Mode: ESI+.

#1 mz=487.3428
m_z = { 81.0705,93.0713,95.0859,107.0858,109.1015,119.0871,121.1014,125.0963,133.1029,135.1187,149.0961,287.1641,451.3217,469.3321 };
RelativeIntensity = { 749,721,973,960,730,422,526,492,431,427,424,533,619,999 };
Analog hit: 11-Keto-beta-boswellic acid | CC1CCC2(C)CCC3(C)C(=CC(=O)C4C5(C)CCC(O)C(C)(C(=O)O)C5CCC43C)C2C1C | [M+H]+ | delta +15.9949 | +O. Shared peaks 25, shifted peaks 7. Ion C30H47O5+, neutral C30H46O5. Treat the relationship as a lead only. It comes off at 4.9 min.
Annotated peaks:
469.3321 C30H45O4+ loss of H2O
451.3217 C30H43O3+ loss of 2 H2O
149.0961 C10H13O+
121.1014 C9H13+
109.1015 C8H13+
107.0858 C8H11+
95.0859 C7H11+
81.0705 C6H9+

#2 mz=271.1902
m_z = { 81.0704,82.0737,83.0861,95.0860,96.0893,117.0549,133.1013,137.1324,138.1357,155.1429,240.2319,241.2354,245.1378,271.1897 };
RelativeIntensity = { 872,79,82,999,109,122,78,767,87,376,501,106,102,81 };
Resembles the [M+H]+ spectrum of FA 12:1;O (m/z 215.1642); the precursor differs by +C3H4O. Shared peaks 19, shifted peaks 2. Likely C15H26O4, observed as [M+H]+. Treat the relationship as a lead only. It comes off at 4.3 min.
Annotated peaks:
271.1897 C15H27O4+ (precursor)
155.1429 C10H19O+ loss of C5H8O3
137.1324 C10H17+ loss of C5H10O4
133.1013 C10H13+ loss of C5H14O4
95.0860 C7H11+ loss of C8H16O4
83.0861 C6H11+ loss of C9H16O4
81.0704 C6H9+ loss of C9H18O4

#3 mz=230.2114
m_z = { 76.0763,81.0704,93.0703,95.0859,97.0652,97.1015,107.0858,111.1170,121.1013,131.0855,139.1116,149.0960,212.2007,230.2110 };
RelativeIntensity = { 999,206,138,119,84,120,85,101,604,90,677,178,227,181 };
Likely formula C13H27NO2 ([M+H]+, ion C13H28NO2+). It comes off at 4.4 min.
Annotated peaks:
230.2110 C13H28NO2+ (precursor)
212.2007 C13H26NO+ loss of H2O
121.1013 C9H13+ loss of C4H15NO2
111.1170 C8H15+ loss of C5H13NO2
107.0858 C8H11+ loss of C5H17NO2
97.1015 C7H13+ loss of C6H15NO2
97.0652 C6H9O+ loss of C7H19NO
95.0859 C7H11+ loss of C6H17NO2
93.0703 C7H9+ loss of C6H19NO2
81.0704 C6H9+ loss of C7H19NO2
76.0763 C3H10NO+ loss of C10H18O
Candidates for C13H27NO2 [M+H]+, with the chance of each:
N-(2-hydroxypropyl)decanamide, CCCCCCCCCC(=O)NCC(C)O (0.38)
none of these (0.62)

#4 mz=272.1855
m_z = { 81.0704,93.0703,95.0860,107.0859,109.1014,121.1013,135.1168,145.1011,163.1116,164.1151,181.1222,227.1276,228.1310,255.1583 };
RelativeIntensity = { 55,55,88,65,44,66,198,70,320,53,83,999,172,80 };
The ion is C14H26NO4+. It comes off at 4.7 min.
Annotated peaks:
255.1583 C14H23O4+ loss of NH3
227.1276 C12H19O4+ loss of C2H7N
181.1222 C11H17O2+ loss of C3H9NO2
163.1116 C11H15O+ loss of C3H11NO3
145.1011 C11H13+ loss of C3H13NO4
135.1168 C10H15+ loss of C4H11NO4
121.1013 C9H13+ loss of C5H13NO4
109.1014 C8H13+ loss of C6H13NO4
107.0859 C8H11+ loss of C6H15NO4
95.0860 C7H11+ loss of C7H15NO4
93.0703 C7H9+ loss of C7H17NO4
81.0704 C6H9+ loss of C8H17NO4

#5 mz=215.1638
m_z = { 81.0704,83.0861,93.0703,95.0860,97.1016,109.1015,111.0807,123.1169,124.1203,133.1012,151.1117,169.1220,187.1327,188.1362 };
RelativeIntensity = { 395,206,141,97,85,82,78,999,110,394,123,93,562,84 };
Likely formula C12H22O3 ([M+H]+, ion C12H23O3+). It comes off at 4.7 min.
Annotated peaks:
187.1327 C10H19O3+ loss of C2H4
169.1220 C10H17O2+ loss of C2H6O
151.1117 C10H15O+ loss of C2H8O2
133.1012 C10H13+ loss of C2H10O3
123.1169 C9H15+ loss of C3H8O3
111.0807 C7H11O+ loss of C5H12O2
109.1015 C8H13+ loss of C4H10O3
97.1016 C7H13+ loss of C5H10O3
95.0860 C7H11+ loss of C5H12O3
93.0703 C7H9+ loss of C5H14O3
83.0861 C6H11+ loss of C6H12O3
81.0704 C6H9+ loss of C6H14O3
Candidates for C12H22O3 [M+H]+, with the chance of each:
ethyl 9-oxodecanoate, CCOC(=O)CCCCCCCC(C)=O (0.43)
none of these (0.57)

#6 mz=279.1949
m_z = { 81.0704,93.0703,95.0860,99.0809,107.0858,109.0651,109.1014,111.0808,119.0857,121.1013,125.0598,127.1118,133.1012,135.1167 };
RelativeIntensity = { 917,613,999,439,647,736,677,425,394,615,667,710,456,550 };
Unassigned. It comes off at 4.6 min.

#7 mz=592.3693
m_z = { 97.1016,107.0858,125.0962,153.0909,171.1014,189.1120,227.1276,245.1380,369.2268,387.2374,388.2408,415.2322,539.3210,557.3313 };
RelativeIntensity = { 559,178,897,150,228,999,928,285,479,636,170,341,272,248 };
Likely formula C29H50O11 ([M+NH4]+, ion C29H54NO11+). It comes off at 4.8 min.
Annotated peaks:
557.3313 C29H49O10+ loss of H2O + NH3
539.3210 C29H47O9+ loss of 2 H2O + NH3
415.2322 C21H35O8+ loss of C8H19NO3
387.2374 C20H35O7+
369.2268 C20H33O6+
245.1380 C12H21O5+
227.1276 C12H19O4+
189.1120 C9H17O4+
171.1014 C9H15O3+
153.0909 C9H13O2+
107.0858 C8H11+
97.1016 C7H13+

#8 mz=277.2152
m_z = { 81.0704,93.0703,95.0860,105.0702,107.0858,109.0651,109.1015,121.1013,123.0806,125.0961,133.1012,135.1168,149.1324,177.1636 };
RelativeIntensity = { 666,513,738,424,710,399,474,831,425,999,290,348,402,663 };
The ion is C18H29O2+. It comes off at 4.5 min.
Annotated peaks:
177.1636 C13H21+ loss of C5H8O2
149.1324 C11H17+ loss of C7H12O2
135.1168 C10H15+ loss of C8H14O2
133.1012 C10H13+ loss of C8H16O2
121.1013 C9H13+ loss of C9H16O2
109.1015 C8H13+ loss of C10H16O2
109.0651 C7H9O+ loss of C11H20O
107.0858 C8H11+ loss of C10H18O2
105.0702 C8H9+ loss of C10H20O2
95.0860 C7H11+ loss of C11H18O2
93.0703 C7H9+ loss of C11H20O2
81.0704 C6H9+ loss of C12H20O2

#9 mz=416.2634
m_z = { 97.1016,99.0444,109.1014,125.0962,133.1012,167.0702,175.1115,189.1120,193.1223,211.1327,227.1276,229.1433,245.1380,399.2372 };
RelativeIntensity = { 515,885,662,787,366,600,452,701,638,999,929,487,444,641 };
Likely formula C21H34O7 ([M+NH4]+, ion C21H38NO7+). It comes off at 4.3 min.
Annotated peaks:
399.2372 C21H35O7+ loss of NH3
245.1380 C12H21O5+ loss of C9H17NO2
229.1433 C12H21O4+ loss of C9H17NO3
227.1276 C12H19O4+ loss of C9H19NO3
211.1327 C12H19O3+
193.1223 C12H17O2+
189.1120 C9H17O4+
175.1115 C12H15O+
167.0702 C9H11O3+
133.1012 C10H13+
109.1014 C8H13+
99.0444 C5H7O2+
97.1016 C7H13+

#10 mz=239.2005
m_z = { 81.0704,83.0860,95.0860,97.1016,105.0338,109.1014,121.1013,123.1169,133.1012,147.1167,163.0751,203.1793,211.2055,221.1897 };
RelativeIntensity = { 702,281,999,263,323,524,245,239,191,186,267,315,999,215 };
The ion is C15H27O2+. It comes off at 4.6 min.
Annotated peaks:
221.1897 C15H25O+ loss of H2O
211.2055 C14H27O+ loss of CO
203.1793 C15H23+ loss of 2 H2O
123.1169 C9H15+ loss of C6H12O2
121.1013 C9H13+ loss of C6H14O2
109.1014 C8H13+ loss of C7H14O2
97.1016 C7H13+ loss of C8H14O2
95.0860 C7H11+ loss of C8H16O2
83.0860 C6H11+ loss of C9H16O2
81.0704 C6H9+ loss of C9H18O2

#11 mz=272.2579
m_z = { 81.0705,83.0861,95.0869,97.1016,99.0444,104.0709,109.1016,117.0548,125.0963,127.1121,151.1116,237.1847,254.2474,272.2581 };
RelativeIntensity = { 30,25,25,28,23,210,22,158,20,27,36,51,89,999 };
The ion is C16H34NO2+. It comes off at 4.5 min.
Annotated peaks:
272.2581 C16H34NO2+ (precursor)
254.2474 C16H32NO+ loss of H2O
127.1121 C8H15O+ loss of C8H19NO
109.1016 C8H13+ loss of C8H21NO2
99.0444 C5H7O2+ loss of C11H27N
97.1016 C7H13+ loss of C9H21NO2
83.0861 C6H11+ loss of C10H23NO2
81.0705 C6H9+ loss of C10H25NO2

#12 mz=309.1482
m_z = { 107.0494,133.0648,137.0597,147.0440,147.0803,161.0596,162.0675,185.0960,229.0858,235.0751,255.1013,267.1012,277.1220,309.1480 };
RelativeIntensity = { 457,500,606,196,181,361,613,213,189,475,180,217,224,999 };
The ion is C20H21O3+. It comes off at 4.5 min.
Annotated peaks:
309.1480 C20H21O3+ (precursor)
277.1220 C19H17O2+ loss of CH4O
267.1012 C17H15O3+ loss of C3H6
255.1013 C16H15O3+ loss of C4H6
235.0751 C16H11O2+ loss of C4H10O
229.0858 C14H13O3+ loss of C6H8
185.0960 C13H13O+ loss of C7H8O2
162.0675 C10H10O2+•
161.0596 C10H9O2+ loss of C10H12O
147.0803 C10H11O+ loss of C10H10O2
147.0440 C9H7O2+ loss of C11H14O
137.0597 C8H9O2+ loss of C12H12O
133.0648 C9H9O+ loss of C11H12O2
107.0494 C7H7O+

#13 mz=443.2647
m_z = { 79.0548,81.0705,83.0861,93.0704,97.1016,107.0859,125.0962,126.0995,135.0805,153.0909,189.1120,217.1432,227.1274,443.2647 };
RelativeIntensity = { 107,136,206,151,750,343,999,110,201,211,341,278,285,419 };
The ion is C23H39O8+. It comes off at 4.9 min.
Annotated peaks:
443.2647 C23H39O8+ (precursor)
227.1274 C12H19O4+
217.1432 C11H21O4+
189.1120 C9H17O4+
153.0909 C9H13O2+
107.0859 C8H11+
97.1016 C7H13+
93.0704 C7H9+
83.0861 C6H11+
81.0705 C6H9+
79.0548 C6H7+

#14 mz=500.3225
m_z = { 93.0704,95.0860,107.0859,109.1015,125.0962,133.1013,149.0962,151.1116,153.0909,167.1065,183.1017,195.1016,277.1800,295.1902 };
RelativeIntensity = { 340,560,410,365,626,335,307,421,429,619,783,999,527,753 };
Likely formula C26H42O8 ([M+NH4]+, ion C26H46NO8+). It comes off at 4.8 min.
Annotated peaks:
295.1902 C17H27O4+
277.1800 C17H25O3+
195.1016 C11H15O3+
183.1017 C10H15O3+
167.1065 C10H15O2+
153.0909 C9H13O2+
151.1116 C10H15O+
149.0962 C10H13O+
133.1013 C10H13+
109.1015 C8H13+
107.0859 C8H11+
95.0860 C7H11+
93.0704 C7H9+

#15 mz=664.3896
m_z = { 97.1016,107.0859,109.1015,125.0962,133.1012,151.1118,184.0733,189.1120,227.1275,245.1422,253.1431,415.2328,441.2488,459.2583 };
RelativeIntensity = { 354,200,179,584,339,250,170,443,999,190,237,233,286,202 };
Likely formula C32H54O13 ([M+NH4]+, ion C32H58NO13+). It comes off at 4.8 min.
Annotated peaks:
459.2583 C23H39O9+
441.2488 C23H37O8+
415.2328 C21H35O8+
253.1431 C14H21O4+
245.1422 C15H19NO2+•
227.1275 C12H19O4+
189.1120 C9H17O4+
184.0733 C9H12O4+•
151.1118 C10H15O+
133.1012 C10H13+
109.1015 C8H13+
107.0859 C8H11+
97.1016 C7H13+

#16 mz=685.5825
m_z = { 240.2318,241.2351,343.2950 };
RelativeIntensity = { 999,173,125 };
The ion is C38H77N4O6+. It comes off at 4.3 min.
Annotated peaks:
343.2950 C19H39N2O3+
240.2318 C15H30NO+
Candidates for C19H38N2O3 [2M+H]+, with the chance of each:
Lauramidopropyl betaine, CCCCCCCCCCCC(=O)NCCC[N+](C)(C)CC(=O)[O-] (0.30)
none of these (0.70)

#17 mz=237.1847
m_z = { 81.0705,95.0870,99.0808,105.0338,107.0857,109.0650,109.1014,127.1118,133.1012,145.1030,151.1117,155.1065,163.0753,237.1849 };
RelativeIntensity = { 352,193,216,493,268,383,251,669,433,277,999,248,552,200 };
Likely formula C15H24O2 ([M+H]+, ion C15H25O2+). It comes off at 4.3 min.
Annotated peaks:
237.1849 C15H25O2+ (precursor)
155.1065 C9H15O2+ loss of C6H10
151.1117 C10H15O+ loss of C5H10O
133.1012 C10H13+ loss of C5H12O2
127.1118 C8H15O+ loss of C7H10O
109.1014 C8H13+ loss of C7H12O2
109.0650 C7H9O+ loss of C8H16O
107.0857 C8H11+ loss of C7H14O2
105.0338 C7H5O+ loss of C8H20O
99.0808 C6H11O+ loss of C9H14O
81.0705 C6H9+ loss of C9H16O2

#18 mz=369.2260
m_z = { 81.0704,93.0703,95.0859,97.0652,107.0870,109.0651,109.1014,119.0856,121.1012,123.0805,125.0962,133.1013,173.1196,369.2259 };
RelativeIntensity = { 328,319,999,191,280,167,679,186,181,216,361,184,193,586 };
Best ion formula, uncertain: C20H33O6+. Another ion of the same compound would help confirm this. It comes off at 4.5 min.
Annotated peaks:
369.2259 C20H33O6+ (precursor)
133.1013 C10H13+
121.1012 C9H13+
119.0856 C9H11+
109.1014 C8H13+
109.0651 C7H9O+
97.0652 C6H9O+
95.0859 C7H11+
93.0703 C7H9+
81.0704 C6H9+

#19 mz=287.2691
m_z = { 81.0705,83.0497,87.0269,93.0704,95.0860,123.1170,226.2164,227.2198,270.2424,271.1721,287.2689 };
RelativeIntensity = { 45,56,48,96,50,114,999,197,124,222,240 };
Likely formula C16H34N2O2 ([M+H]+, ion C16H35N2O2+). It comes off at 4.2 min.
Annotated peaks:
287.2689 C16H35N2O2+ (precursor)
270.2424 C16H32NO2+ loss of NH3
226.2164 C14H28NO+ loss of C2H7NO
123.1170 C9H15+ loss of C7H20N2O2
95.0860 C7H11+ loss of C9H24N2O2
93.0704 C7H9+ loss of C9H26N2O2
83.0497 C5H7O+
81.0705 C6H9+
Candidates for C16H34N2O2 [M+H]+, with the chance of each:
N-[2-(2-hydroxyethylamino)ethyl]dodecanamide, CCCCCCCCCCCC(=O)NCCNCCO (0.24)
none of these (0.76)

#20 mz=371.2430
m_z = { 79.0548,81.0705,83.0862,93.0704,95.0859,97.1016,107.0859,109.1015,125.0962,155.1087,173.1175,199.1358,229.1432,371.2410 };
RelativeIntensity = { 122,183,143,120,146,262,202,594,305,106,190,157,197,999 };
Best formula C20H34O6 as [M+H]+; not identified further. It comes off at 4.2 min.
Annotated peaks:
371.2410 C20H35O6+ (precursor)
229.1432 C12H21O4+ loss of C8H14O2
173.1175 C9H17O3+ loss of C11H18O3
109.1015 C8H13+
107.0859 C8H11+
97.1016 C7H13+
95.0859 C7H11+
93.0704 C7H9+
83.0862 C6H11+
81.0705 C6H9+
79.0548 C6H7+

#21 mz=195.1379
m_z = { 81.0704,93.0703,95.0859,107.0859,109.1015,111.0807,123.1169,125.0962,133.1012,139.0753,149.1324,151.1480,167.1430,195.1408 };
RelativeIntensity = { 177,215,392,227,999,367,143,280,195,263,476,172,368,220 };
Likely formula C12H18O2 ([M+H]+, ion C12H19O2+). It comes off at 4.7 min.
Annotated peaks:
167.1430 C11H19O+ loss of CO
151.1480 C11H19+ loss of CO2
149.1324 C11H17+ loss of CH2O2
139.0753 C8H11O2+ loss of C4H8
133.1012 C10H13+ loss of C2H6O2
123.1169 C9H15+ loss of C3H4O2
111.0807 C7H11O+ loss of C5H8O
109.1015 C8H13+ loss of C4H6O2
107.0859 C8H11+ loss of C4H8O2
95.0859 C7H11+ loss of C5H8O2
93.0703 C7H9+ loss of C5H10O2
81.0704 C6H9+ loss of C6H10O2

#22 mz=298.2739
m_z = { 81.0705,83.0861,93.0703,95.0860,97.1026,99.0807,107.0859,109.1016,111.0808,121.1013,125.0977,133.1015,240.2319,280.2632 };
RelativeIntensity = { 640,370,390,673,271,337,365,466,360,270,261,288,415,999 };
The ion is C18H36NO2+. It comes off at 4.6 min.
Annotated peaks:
280.2632 C18H34NO+ loss of H2O
240.2319 C15H30NO+ loss of C3H6O
133.1015 C10H13+ loss of C8H23NO2
121.1013 C9H13+ loss of C9H23NO2
111.0808 C7H11O+ loss of C11H25NO
109.1016 C8H13+ loss of C10H23NO2
107.0859 C8H11+ loss of C10H25NO2
99.0807 C6H11O+ loss of C12H25NO
95.0860 C7H11+
93.0703 C7H9+
83.0861 C6H11+
81.0705 C6H9+

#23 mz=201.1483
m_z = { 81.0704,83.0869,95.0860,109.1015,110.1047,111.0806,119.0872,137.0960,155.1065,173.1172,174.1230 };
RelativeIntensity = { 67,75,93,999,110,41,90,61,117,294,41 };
Likely formula C11H20O3 ([M+H]+, ion C11H21O3+). It comes off at 4.6 min.
Annotated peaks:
173.1172 C9H17O3+ loss of C2H4
155.1065 C9H15O2+ loss of C2H6O
137.0960 C9H13O+ loss of C2H8O2
111.0806 C7H11O+ loss of C4H10O2
109.1015 C8H13+ loss of C3H8O3
95.0860 C7H11+ loss of C4H10O3
81.0704 C6H9+ loss of C5H12O3
Candidates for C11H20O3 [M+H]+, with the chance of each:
Ethyl 9-oxononanoate, CCOC(=O)CCCCCCCC=O (0.27)
none of these (0.73)

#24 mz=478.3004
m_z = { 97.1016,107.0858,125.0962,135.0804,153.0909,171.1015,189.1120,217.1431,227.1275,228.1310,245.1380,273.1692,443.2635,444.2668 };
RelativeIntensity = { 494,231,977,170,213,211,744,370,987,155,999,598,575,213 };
Likely formula C23H40O9 ([M+NH4]+, ion C23H44NO9+). It comes off at 4.9 min.
Annotated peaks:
443.2635 C23H39O8+ loss of H2O + NH3
273.1692 C14H25O5+
245.1380 C12H21O5+
227.1275 C12H19O4+
217.1431 C11H21O4+
189.1120 C9H17O4+
171.1015 C9H15O3+
153.0909 C9H13O2+
107.0858 C8H11+
97.1016 C7H13+
Candidates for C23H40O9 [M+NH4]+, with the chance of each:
CCOC(=O)CCCCCCCC(=O)OCC(O)COC(=O)CCCCCCCC(=O)O (in silico) (0.08)
CCOC(=O)CCCCCCCC(=O)OCC(CO)OC(=O)CCCCCCCC(=O)O (in silico) (0.06)
CCOC(=O)CCCCCCCC(=O)OC(CO)COC(=O)CCCCCCCC(=O)O (in silico) (0.03)
none of these (0.83)

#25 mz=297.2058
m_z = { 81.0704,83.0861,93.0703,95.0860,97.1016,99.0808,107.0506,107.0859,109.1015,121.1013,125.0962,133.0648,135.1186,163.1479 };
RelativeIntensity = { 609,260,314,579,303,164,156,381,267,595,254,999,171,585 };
The ion is C17H29O4+. It comes off at 4.7 min.
Annotated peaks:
163.1479 C12H19+ loss of C5H10O4
133.0648 C9H9O+ loss of C8H20O3
121.1013 C9H13+ loss of C8H16O4
109.1015 C8H13+ loss of C9H16O4
107.0859 C8H11+ loss of C9H18O4
99.0808 C6H11O+ loss of C11H18O3
97.1016 C7H13+
95.0860 C7H11+
93.0703 C7H9+
83.0861 C6H11+
81.0704 C6H9+

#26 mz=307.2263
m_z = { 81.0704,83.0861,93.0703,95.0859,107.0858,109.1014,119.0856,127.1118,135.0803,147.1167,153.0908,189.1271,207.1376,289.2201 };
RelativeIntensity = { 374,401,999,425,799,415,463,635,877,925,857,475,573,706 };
Likely formula C19H30O3 ([M+H]+, ion C19H31O3+). It comes off at 4.6 min.
Annotated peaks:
207.1376 C13H19O2+ loss of C6H12O
189.1271 C13H17O+ loss of C6H14O2
153.0908 C9H13O2+ loss of C10H18O
147.1167 C11H15+ loss of C8H16O3
127.1118 C8H15O+ loss of C11H16O2
119.0856 C9H11+ loss of C10H20O3
109.1014 C8H13+ loss of C11H18O3
107.0858 C8H11+
95.0859 C7H11+
93.0703 C7H9+
83.0861 C6H11+
81.0704 C6H9+

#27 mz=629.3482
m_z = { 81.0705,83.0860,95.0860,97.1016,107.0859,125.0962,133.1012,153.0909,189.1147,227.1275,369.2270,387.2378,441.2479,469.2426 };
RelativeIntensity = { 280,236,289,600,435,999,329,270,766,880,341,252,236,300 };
Best formula C30H42F2N10O3 as [M+H]+; not identified further. It comes off at 4.9 min.
Annotated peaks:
227.1275 C10H17N3O3+•
189.1147 C7H14FN4O+
153.0909 C9H13O2+
133.1012 C10H13+
97.1016 C7H13+
95.0860 C7H11+
83.0860 C6H11+
81.0705 C6H9+

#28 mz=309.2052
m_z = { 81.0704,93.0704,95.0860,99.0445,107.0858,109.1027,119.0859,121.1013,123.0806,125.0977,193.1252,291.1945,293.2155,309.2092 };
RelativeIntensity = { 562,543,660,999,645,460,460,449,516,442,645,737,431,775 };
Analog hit: FA 18:3;O2 | [M+H-H2O]+ | delta +15.9949 | +O. 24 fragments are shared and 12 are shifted. That gives C18H29O4+. Treat the relationship as a lead only. It comes off at 4.3 min.
Annotated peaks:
309.2092 C18H29O4+ (precursor)
291.1945 C18H27O3+ loss of H2O
121.1013 C9H13+ loss of C9H16O4
119.0859 C9H11+ loss of C9H18O4
107.0858 C8H11+
99.0445 C5H7O2+
95.0860 C7H11+
93.0704 C7H9+
81.0704 C6H9+

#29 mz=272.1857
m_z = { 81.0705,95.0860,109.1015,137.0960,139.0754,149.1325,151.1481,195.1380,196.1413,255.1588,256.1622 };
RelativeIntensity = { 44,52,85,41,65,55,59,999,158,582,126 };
The ion is C14H26NO4+. It comes off at 4.2 min.
Annotated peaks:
255.1588 C14H23O4+ loss of NH3
195.1380 C12H19O2+ loss of C2H7NO2
151.1481 C11H19+ loss of C3H7NO4
149.1325 C11H17+ loss of C3H9NO4
139.0754 C8H11O2+ loss of C6H15NO2
137.0960 C9H13O+ loss of C5H13NO3
109.1015 C8H13+ loss of C6H13NO4
95.0860 C7H11+ loss of C7H15NO4
81.0705 C6H9+ loss of C8H17NO4

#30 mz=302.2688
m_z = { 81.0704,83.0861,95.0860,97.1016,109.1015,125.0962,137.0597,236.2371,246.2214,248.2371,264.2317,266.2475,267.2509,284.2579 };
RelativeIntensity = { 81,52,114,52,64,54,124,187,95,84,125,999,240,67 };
Likely formula C17H35NO3 ([M+H]+, ion C17H36NO3+). It comes off at 4.3 min.
Annotated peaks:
284.2579 C17H34NO2+ loss of H2O
266.2475 C17H32NO+ loss of 2 H2O
248.2371 C17H30N+ loss of 3 H2O
236.2371 C16H30N+ loss of CH6O3
109.1015 C8H13+ loss of C9H23NO3
97.1016 C7H13+
95.0860 C7H11+
83.0861 C6H11+
81.0704 C6H9+

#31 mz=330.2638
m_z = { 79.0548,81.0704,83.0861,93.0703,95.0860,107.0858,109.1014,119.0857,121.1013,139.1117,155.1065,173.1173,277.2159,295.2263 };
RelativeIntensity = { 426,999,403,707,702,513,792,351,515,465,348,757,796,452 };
The ion is C18H36NO4+. It comes off at 4.9 min.
Annotated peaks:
295.2263 C18H31O3+ loss of H2O + NH3
277.2159 C18H29O2+ loss of 2 H2O + NH3
173.1173 C9H17O3+ loss of C9H19NO
155.1065 C9H15O2+ loss of C9H21NO2
139.1117 C9H15O+ loss of C9H21NO3
121.1013 C9H13+
119.0857 C9H11+
109.1014 C8H13+
107.0858 C8H11+
95.0860 C7H11+
93.0703 C7H9+
83.0861 C6H11+
81.0704 C6H9+
79.0548 C6H7+

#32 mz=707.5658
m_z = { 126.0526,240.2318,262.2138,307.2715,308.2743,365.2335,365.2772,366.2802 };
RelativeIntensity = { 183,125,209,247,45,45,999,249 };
The ion is C38H76N4NaO6+. Likely class: Carboxylic acids and derivatives. It comes off at 4.3 min.
Annotated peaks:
240.2318 C15H30NO+
126.0526 C4H9NNaO2+

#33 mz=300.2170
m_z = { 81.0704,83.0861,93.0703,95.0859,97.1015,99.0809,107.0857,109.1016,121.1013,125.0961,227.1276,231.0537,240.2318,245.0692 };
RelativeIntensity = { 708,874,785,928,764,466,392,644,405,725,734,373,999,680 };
The ion is C16H30NO4+. It comes off at 4.7 min.
Annotated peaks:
227.1276 C12H19O4+ loss of C4H11N
121.1013 C9H13+ loss of C7H17NO4
109.1016 C8H13+ loss of C8H17NO4
107.0857 C8H11+ loss of C8H19NO4
99.0809 C6H11O+
97.1015 C7H13+
95.0859 C7H11+
93.0703 C7H9+
83.0861 C6H11+
81.0704 C6H9+

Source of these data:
Organism: Homo sapiens
Instrument: Q Exactive
Preparation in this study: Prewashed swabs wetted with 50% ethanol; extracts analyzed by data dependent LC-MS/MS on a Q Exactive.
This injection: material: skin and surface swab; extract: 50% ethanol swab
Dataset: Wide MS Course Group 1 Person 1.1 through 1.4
